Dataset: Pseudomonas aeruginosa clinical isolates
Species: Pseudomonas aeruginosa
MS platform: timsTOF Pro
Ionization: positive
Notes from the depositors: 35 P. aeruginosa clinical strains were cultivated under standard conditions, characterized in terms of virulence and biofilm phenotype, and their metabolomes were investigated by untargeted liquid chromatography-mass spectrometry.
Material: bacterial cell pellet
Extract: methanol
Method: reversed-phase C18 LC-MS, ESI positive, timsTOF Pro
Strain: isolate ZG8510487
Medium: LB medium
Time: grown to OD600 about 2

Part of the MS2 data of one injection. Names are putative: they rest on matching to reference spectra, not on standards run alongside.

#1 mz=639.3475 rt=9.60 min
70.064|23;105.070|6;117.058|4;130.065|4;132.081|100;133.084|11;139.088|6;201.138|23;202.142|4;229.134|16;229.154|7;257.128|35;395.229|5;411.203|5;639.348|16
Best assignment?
Likely formula C33H46N6O7 ([M+H]+, ion C33H47N6O7+).
Peak formulas, by exact mass: 70.064: C4H8N+ | 105.070: C8H9+ | 130.065: C9H8N+ | 132.081: C9H10N+ | 201.138: C13H17N2+ | 229.134: C14H17N2O+ | 229.154: C11H21N2O3+ | 257.128: C15H17N2O2+ | 395.229: C19H31N4O5+ | 411.203: C22H27N4O4+ | 639.348: C33H47N6O7+ precursor

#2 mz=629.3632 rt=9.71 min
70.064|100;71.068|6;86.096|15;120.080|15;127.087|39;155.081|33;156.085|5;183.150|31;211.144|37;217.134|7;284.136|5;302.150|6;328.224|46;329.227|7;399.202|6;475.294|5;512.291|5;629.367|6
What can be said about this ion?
Likely formula C32H48N6O7 ([M+H]+, ion C32H49N6O7+).
Chance of each structure for C32H48N6O7 [M+H]+: CCC(C)C(NC(=O)C1CCCN1C(=O)C(Cc1ccccc1)NC(=O)C1CCCN1C(=O)CN)C(=O)NC(C(=O)O)C(C)C 44% | CC(C)CC(NC(=O)C1CCCN1C(=O)C(Cc1ccccc1)NC(=O)C1CCCN1C(=O)CN)C(=O)NC(C(=O)O)C(C)C (in silico) 7% | not listed 49%
Peak formulas, by exact mass: 70.064: C4H8N+ | 86.096: C5H12N+ | 120.080: C8H10N+ | 127.087: C6H11N2O+ | 155.081: C7H11N2O2+ | 183.150: C10H19N2O+ | 211.144: C11H19N2O2+ | 217.134: C13H17N2O+ | 284.136: C11H18N5O4+ | 302.150: C16H20N3O3+ | 328.224: C16H30N3O4+ | 399.202: C21H27N4O4+ | 629.367: C32H49N6O7+ precursor

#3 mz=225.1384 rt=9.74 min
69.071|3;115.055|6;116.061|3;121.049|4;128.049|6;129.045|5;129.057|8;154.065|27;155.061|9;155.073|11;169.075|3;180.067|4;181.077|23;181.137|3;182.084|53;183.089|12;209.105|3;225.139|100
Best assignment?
Likely formula C15H16N2 ([M+H]+, ion C15H17N2+).
Chance of each structure for C15H16N2 [M+H]+: 1-(2-methylpropyl)-9H-pyrido[3,4-b]indole, CC(C)Cc1nccc2c1[nH]c1ccccc12 30% | 1-butyl-9H-pyrido[3,4-b]indole, CCCCc1nccc2c1[nH]c1ccccc12 16% | Marinoquinoline B, CC(C)Cc1nc2ccccc2c2cc[nH]c12 4% | not listed 50%
Peak formulas, by exact mass: 69.071: C5H9+ | 115.055: C9H7+ | 128.049: C9H6N+ | 129.045: C8H5N2+ | 129.057: C9H7N+• | 154.065: C11H8N+ | 155.061: C10H7N2+ | 155.073: C11H9N+• | 182.084: C12H10N2+• | 225.139: C15H17N2+ precursor

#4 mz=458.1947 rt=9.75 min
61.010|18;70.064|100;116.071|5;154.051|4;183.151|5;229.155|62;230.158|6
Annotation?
Ion formula C20H32N3O7S+; adduct and structure open. Class: Carboxylic acids and derivatives.
Peak formulas, by exact mass: 61.010: C2H5S+ | 70.064: C4H8N+ | 116.071: C5H10NO2+ | 154.051: C7H8NO3+ | 229.155: C11H21N2O3+

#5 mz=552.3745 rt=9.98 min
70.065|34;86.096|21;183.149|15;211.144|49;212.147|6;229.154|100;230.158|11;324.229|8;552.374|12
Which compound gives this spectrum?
Likely formula C28H49N5O6 ([M+H]+, ion C28H50N5O6+).
Chance of each structure for C28H49N5O6 [M+H]+: CC(C)CC(N)C(=O)N1CCCC1C(=O)NC(CC(C)C)C(=O)N1CCCC1C(=O)NC(CC(C)C)C(=O)O 33% | CCC(C)C(N)C(=O)N1CCCC1C(=O)NC(C(=O)N1CCCC1C(=O)NC(C(=O)O)C(C)CC)C(C)CC (in silico) 10% | not listed 57%
Peak formulas, by exact mass: 70.065: C4H8N+ | 86.096: C5H12N+ | 183.149: C10H19N2O+ | 211.144: C11H19N2O2+ | 229.154: C11H21N2O3+ | 324.229: C17H30N3O3+ | 552.374: C28H50N5O6+ precursor

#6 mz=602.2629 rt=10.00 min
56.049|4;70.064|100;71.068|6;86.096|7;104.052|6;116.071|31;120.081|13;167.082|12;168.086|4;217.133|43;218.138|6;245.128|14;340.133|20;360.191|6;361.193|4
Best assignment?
Likely formula C29H39N5O7S ([M+H]+, ion C29H40N5O7S+). Class: Polypeptides.
Chance of each structure for C29H39N5O7S [M+H]+: CSCCC(NC(=O)C1CCC(=O)N1)C(=O)N1CCCC1C(=O)NC(Cc1ccccc1)C(=O)N1CCCC1C(=O)O (in silico) 21% | not listed 79%
Peak formulas, by exact mass: 56.049: C3H6N+ | 70.064: C4H8N+ | 86.096: C5H12N+ | 104.052: C4H10NS+ | 116.071: C5H10NO2+ | 120.081: C8H10N+ | 167.082: C8H11N2O2+ | 217.133: C13H17N2O+ | 245.128: C14H17N2O2+ | 340.133: C15H22N3O4S+ | 361.193: C23H25N2O2+

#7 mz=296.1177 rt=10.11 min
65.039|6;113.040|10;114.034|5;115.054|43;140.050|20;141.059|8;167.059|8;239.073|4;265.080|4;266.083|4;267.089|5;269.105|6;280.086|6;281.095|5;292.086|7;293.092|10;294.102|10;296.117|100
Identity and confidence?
Likely formula C20H13N3 ([M+H]+, ion C20H14N3+). Class: Harmala alkaloids.
Peak formulas, by exact mass: 65.039: C5H5+ | 113.040: C9H5+ | 115.054: C9H7+ | 140.050: C10H6N+ | 266.083: C19H10N2+• | 281.095: C19H11N3+• | 296.117: C20H14N3+ precursor

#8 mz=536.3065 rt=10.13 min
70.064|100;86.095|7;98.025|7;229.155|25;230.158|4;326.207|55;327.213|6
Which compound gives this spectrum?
Likely formula C26H41N5O7 ([M+H]+, ion C26H42N5O7+). Class: Polypeptides.
Chance of each structure for C26H41N5O7 [M+H]+: CC(C)CC(NC(=O)C1CCCN1C(=O)C1CCCN1C(=O)C(NC(=O)C1CCC(=O)N1)C(C)C)C(=O)O (in silico) 8% | CCC(C)C(NC(=O)C1CCCN1C(=O)C1CCCN1C(=O)C(NC(=O)C1CCC(=O)N1)C(C)C)C(=O)O (in silico) 5% | not listed 87%
Peak formulas, by exact mass: 70.064: C4H8N+ | 98.025: C4H4NO2+ | 229.155: C11H21N2O3+ | 326.207: C16H28N3O4+

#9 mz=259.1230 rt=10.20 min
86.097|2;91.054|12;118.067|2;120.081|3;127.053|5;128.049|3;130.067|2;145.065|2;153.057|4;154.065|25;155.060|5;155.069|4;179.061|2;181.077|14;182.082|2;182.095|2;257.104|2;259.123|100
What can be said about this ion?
Likely formula C18H14N2 ([M+H]+, ion C18H15N2+).
Chance of each structure for C18H14N2 [M+H]+: 1-benzyl-9H-pyrido[3,4-b]indole, c1ccc(Cc2nccc3c2[nH]c2ccccc23)cc1 25% | Marinoquinoline C, c1ccc(Cc2nc3ccccc3c3cc[nH]c23)cc1 8% | not listed 67%
Peak formulas, by exact mass: 91.054: C7H7+ | 120.081: C8H10N+ | 128.049: C9H6N+ | 153.057: C11H7N+• | 154.065: C11H8N+ | 155.060: C10H7N2+ | 179.061: C12H7N2+ | 181.077: C12H9N2+ | 259.123: C18H15N2+ precursor

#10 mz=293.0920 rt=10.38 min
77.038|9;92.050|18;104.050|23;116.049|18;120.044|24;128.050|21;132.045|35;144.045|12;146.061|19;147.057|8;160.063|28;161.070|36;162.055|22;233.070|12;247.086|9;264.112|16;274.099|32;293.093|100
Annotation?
Likely formula C17H12N2O3 ([M+H]+, ion C17H13N2O3+).
Chance of each structure for C17H12N2O3 [M+H]+: O=C1CC2(O)c3ccccc3N3C(=O)c4ccccc4N1C32 8% | 3-(1,2-benzoxazol-3-yl)-1-phenylpyrrolidine-2,5-dione, O=C1CC(c2noc3ccccc23)C(=O)N1c1ccccc1 5% | not listed 87%
Peak formulas, by exact mass: 77.038: C6H5+ | 92.050: C6H6N+ | 104.050: C7H6N+ | 120.044: C7H6NO+ | 128.050: C9H6N+ | 132.045: C8H6NO+ | 144.045: C9H6NO+ | 146.061: C9H8NO+ | 160.063: C9H8N2O+• | 161.070: C9H9N2O+ | 162.055: C9H8NO2+ | 233.070: C15H9N2O+ | 247.086: C16H11N2O+ | 293.093: C17H13N2O3+ precursor

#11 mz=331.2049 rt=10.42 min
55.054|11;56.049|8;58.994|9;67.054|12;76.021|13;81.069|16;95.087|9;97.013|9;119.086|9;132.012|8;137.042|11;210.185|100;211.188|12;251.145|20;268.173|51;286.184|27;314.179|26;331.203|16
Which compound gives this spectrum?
Ion formula C16H31N2O3S+; adduct and structure open.
Peak formulas, by exact mass: 55.054: C4H7+ | 56.049: C3H6N+ | 58.994: C2H3S+ | 67.054: C5H7+ | 76.021: C2H6NS+ | 81.069: C6H9+ | 95.087: C7H11+ | 119.086: C9H11+ | 132.012: C4H6NO2S+ | 137.042: C8H9S+ | 210.185: C13H24NO+ | 268.173: C15H26NOS+ | 286.184: C15H28NO2S+ | 314.179: C16H28NO3S+ | 331.203: C16H31N2O3S+ precursor

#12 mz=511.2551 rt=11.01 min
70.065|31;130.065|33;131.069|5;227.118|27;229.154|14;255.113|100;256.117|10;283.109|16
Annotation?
Likely formula C27H34N4O6 ([M+H]+, ion C27H35N4O6+).
Peak formulas, by exact mass: 70.065: C4H8N+ | 130.065: C9H8N+ | 227.118: C14H15N2O+ | 229.154: C11H21N2O3+ | 255.113: C15H15N2O2+ | 283.109: C16H15N2O3+

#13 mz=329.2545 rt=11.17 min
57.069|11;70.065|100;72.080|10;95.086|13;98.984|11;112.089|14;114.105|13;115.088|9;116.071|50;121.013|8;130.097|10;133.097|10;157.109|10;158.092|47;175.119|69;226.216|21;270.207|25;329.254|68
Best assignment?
Formula C16H32N4O3, ion [M+H]+. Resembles C10:0 N-Acyl Arginine (CCCCCCCCCC(=O)NC(CCCN=C(N)N)C(=O)O) but not peak for peak; possibly an isomer.
Peak formulas, by exact mass: 57.069: C4H9+ | 70.065: C4H8N+ | 72.080: C4H10N+ | 95.086: C7H11+ | 115.088: C5H11N2O+ | 116.071: C5H10NO2+ | 130.097: C5H12N3O+ | 133.097: C5H13N2O2+ | 157.109: C6H13N4O+ | 158.092: C6H12N3O2+ | 175.119: C6H15N4O2+ | 270.207: C15H28NO3+ | 329.254: C16H33N4O3+ precursor

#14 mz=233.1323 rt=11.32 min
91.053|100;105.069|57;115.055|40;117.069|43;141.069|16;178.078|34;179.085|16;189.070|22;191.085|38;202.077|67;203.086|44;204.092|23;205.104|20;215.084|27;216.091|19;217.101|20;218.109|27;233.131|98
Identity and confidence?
Ion formula C18H17+; adduct and structure open.
Peak formulas, by exact mass: 91.053: C7H7+ | 105.069: C8H9+ | 115.055: C9H7+ | 141.069: C11H9+ | 178.078: C14H10+• | 179.085: C14H11+ | 189.070: C15H9+ | 191.085: C15H11+ | 203.086: C16H11+ | 217.101: C17H13+ | 218.109: C17H14+• | 233.131: C18H17+ precursor

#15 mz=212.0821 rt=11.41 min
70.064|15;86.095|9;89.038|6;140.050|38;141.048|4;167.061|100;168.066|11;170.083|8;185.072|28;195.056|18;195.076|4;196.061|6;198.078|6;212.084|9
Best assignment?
Likely formula C12H9N3O ([M+H]+, ion C12H10N3O+).
Peak formulas, by exact mass: 89.038: C7H5+ | 140.050: C10H6N+ | 167.061: C11H7N2+ | 185.072: C11H9N2O+ | 195.056: C12H7N2O+ | 212.084: C12H10N3O+ precursor

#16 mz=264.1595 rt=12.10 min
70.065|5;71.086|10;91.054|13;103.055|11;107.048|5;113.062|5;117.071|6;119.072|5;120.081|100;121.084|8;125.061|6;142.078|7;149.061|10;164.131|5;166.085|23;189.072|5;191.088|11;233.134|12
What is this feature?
Likely formula C15H21NO3 ([M+H]+, ion C15H22NO3+). Class: Carboxylic acids and derivatives.
Chance of each structure for C15H21NO3 [M+H]+: Phe-C6:0, CCCCCC(=O)NC(Cc1ccccc1)C(=O)O 22% | 2-(4-methylpentanoylamino)-3-phenylpropanoic acid, CC(C)CCC(=O)NC(Cc1ccccc1)C(=O)O 15% | not listed 63%
Peak formulas, by exact mass: 70.065: C4H8N+ | 71.086: C5H11+ | 91.054: C7H7+ | 103.055: C8H7+ | 107.048: C7H7O+ | 117.071: C9H9+ | 120.081: C8H10N+ | 125.061: C7H9O2+

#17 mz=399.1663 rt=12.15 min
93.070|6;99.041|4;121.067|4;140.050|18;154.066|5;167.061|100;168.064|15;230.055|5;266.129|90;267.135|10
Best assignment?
Likely formula C20H22N4O5 ([M+H]+, ion C20H23N4O5+).
Chance of each structure for C20H22N4O5 [M+H]+: CC(C)C(NC(=O)c1cc2c(cn1)[nH]c1ccccc12)C(=O)NC(CO)C(=O)O (in silico) 21% | not listed 79%
Peak formulas, by exact mass: 93.070: C7H9+ | 140.050: C10H6N+ | 154.066: C11H8N+ | 167.061: C11H7N2+ | 266.129: C16H16N3O+

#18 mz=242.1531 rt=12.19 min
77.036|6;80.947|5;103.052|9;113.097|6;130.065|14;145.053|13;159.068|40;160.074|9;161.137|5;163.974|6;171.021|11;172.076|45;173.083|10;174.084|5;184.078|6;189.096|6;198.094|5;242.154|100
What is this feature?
Ion formula C16H20NO+; adduct and structure open. Class: Quinolines and derivatives.
Peak formulas, by exact mass: 113.097: C7H13O+ | 130.065: C9H8N+ | 145.053: C9H7NO+• | 159.068: C10H9NO+• | 172.076: C11H10NO+ | 173.083: C11H11NO+• | 242.154: C16H20NO+ precursor

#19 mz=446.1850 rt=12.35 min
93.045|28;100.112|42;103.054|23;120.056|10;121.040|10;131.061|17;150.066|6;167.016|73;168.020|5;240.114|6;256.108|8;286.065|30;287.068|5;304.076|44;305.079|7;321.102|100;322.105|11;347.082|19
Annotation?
Likely formula C21H27N5O4S ([M+H]+, ion C21H28N5O4S+). Class: Benzene and substituted derivatives.
Peak formulas, by exact mass: 93.045: C5H5N2+ | 100.112: C6H14N+ | 103.054: C8H7+ | 120.056: C6H6N3+ | 121.040: C6H5N2O+ | 131.061: C8H7N2+ | 150.066: C7H8N3O+ | 167.016: C8H7O2S+ | 240.114: C14H14N3O+ | 286.065: C14H12N3O2S+ | 304.076: C14H14N3O3S+ | 321.102: C14H17N4O3S+ | 347.082: C15H15N4O4S+

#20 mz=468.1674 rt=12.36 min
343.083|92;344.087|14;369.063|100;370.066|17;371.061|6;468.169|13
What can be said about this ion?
Ion formula C21H27N5NaO4S+; adduct and structure open. Class: Benzene and substituted derivatives.
Peak formulas, by exact mass: 343.083: C14H16N4NaO3S+ | 369.063: C15H14N4NaO4S+ | 468.169: C21H27N5NaO4S+ precursor

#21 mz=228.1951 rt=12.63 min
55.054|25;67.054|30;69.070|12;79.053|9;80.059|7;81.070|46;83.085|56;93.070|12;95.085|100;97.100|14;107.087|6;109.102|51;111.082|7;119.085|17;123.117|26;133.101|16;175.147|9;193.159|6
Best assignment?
Ion formula C13H26NO2+; adduct and structure open.
Peak formulas, by exact mass: 55.054: C4H7+ | 67.054: C5H7+ | 69.070: C5H9+ | 81.070: C6H9+ | 83.085: C6H11+ | 93.070: C7H9+ | 95.085: C7H11+ | 109.102: C8H13+ | 119.085: C9H11+ | 123.117: C9H15+ | 133.101: C10H13+ | 175.147: C13H19+ | 193.159: C13H21O+

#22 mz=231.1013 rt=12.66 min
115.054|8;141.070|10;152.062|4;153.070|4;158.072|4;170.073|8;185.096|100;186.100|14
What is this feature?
Likely formula C14H14O3 ([M+H]+, ion C14H15O3+). Class: Naphthalenes.
Peak formulas, by exact mass: 115.054: C9H7+ | 141.070: C11H9+ | 153.070: C12H9+ | 185.096: C13H13O+

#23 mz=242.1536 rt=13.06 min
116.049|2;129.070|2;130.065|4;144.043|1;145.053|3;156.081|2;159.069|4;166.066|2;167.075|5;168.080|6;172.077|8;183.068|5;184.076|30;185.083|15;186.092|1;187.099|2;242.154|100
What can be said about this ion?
The ion is best explained as C16H20NO+.
Peak formulas, by exact mass: 116.049: C8H6N+ | 129.070: C10H9+ | 130.065: C9H8N+ | 156.081: C11H10N+ | 159.069: C10H9NO+• | 168.080: C12H10N+ | 172.077: C11H10NO+ | 184.076: C12H10NO+ | 185.083: C12H11NO+• | 186.092: C12H12NO+ | 242.154: C16H20NO+ precursor

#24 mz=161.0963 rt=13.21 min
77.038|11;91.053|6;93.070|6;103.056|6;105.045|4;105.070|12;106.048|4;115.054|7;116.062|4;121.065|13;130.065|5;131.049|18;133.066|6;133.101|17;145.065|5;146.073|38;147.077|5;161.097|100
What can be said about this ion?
Ion formula C11H13O+; adduct and structure open.
Peak formulas, by exact mass: 77.038: C6H5+ | 91.053: C7H7+ | 93.070: C7H9+ | 105.070: C8H9+ | 115.054: C9H7+ | 116.062: C9H8+• | 121.065: C8H9O+ | 131.049: C9H7O+ | 133.066: C9H9O+ | 133.101: C10H13+ | 145.065: C10H9O+ | 146.073: C10H10O+• | 161.097: C11H13O+ precursor

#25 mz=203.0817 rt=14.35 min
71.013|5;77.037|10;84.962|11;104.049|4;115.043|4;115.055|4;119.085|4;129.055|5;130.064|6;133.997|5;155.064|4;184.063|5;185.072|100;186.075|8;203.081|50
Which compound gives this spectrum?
[M+H]+ of C11H10N2O2: Vasicinone, O=c1c2ccccc2nc2n1CCC2O, or an isomer much like it. Class: Diazanaphthalenes.
Chance of each structure for C11H10N2O2 [M+H]+: Vasicinone, O=c1c2ccccc2nc2n1CCC2O 43% | not listed 57%
Peak formulas, by exact mass: 71.013: C3H3O2+ | 104.049: C7H6N+ | 115.055: C9H7+ | 119.085: C9H11+ | 185.072: C11H9N2O+ | 203.081: C11H11N2O2+ precursor

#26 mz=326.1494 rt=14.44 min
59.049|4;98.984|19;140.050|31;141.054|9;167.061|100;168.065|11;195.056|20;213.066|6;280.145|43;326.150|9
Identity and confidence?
Likely formula C18H19N3O3 ([M+H]+, ion C18H20N3O3+).
Chance of each structure for C18H19N3O3 [M+H]+: CC(C)CC(NC(=O)c1cc2c(cn1)[nH]c1ccccc12)C(=O)O 5% | CCC(C)C(NC(=O)c1cc2c(cn1)[nH]c1ccccc12)C(=O)O 5% | not listed 90%
Peak formulas, by exact mass: 59.049: C3H7O+ | 140.050: C10H6N+ | 167.061: C11H7N2+ | 195.056: C12H7N2O+ | 213.066: C12H9N2O2+ | 280.145: C17H18N3O+ | 326.150: C18H20N3O3+ precursor

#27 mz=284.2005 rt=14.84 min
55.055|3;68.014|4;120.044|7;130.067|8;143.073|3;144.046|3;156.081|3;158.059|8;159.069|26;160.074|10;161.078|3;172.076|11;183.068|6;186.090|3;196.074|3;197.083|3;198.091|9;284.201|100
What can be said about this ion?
Likely formula C19H25NO ([M+H]+, ion C19H26NO+). Class: Quinolines and derivatives.
Peak formulas, by exact mass: 68.014: C3H2NO+ | 120.044: C7H6NO+ | 143.073: C10H9N+• | 156.081: C11H10N+ | 158.059: C10H8NO+ | 159.069: C10H9NO+• | 172.076: C11H10NO+ | 198.091: C13H12NO+ | 284.201: C19H26NO+ precursor

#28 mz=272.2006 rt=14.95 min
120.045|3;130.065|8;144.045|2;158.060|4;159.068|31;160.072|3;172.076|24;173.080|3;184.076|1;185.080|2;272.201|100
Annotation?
Ion formula C18H26NO+; adduct and structure open. Class: Quinolines and derivatives.
Peak formulas, by exact mass: 120.045: C7H6NO+ | 130.065: C9H8N+ | 144.045: C9H6NO+ | 158.060: C10H8NO+ | 159.068: C10H9NO+• | 172.076: C11H10NO+ | 272.201: C18H26NO+ precursor

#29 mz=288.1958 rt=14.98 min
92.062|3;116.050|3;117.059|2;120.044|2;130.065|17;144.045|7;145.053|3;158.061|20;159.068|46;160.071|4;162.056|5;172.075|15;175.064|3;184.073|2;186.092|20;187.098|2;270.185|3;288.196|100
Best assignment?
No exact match. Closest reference: 2-Nonylquinolin-4(1h)-One, CCCCCCCCCc1cc(=O)c2ccccc2[nH]1 ([M+H]+ 272.2009), shifted by +15.9949 (+O). So [M+H]+ of C18H25NO2. The formula is firmer than the structure.
Peak formulas, by exact mass: 116.050: C8H6N+ | 120.044: C7H6NO+ | 130.065: C9H8N+ | 144.045: C9H6NO+ | 158.061: C10H8NO+ | 159.068: C10H9NO+• | 162.056: C9H8NO2+ | 186.092: C12H12NO+ | 288.196: C18H26NO2+ precursor
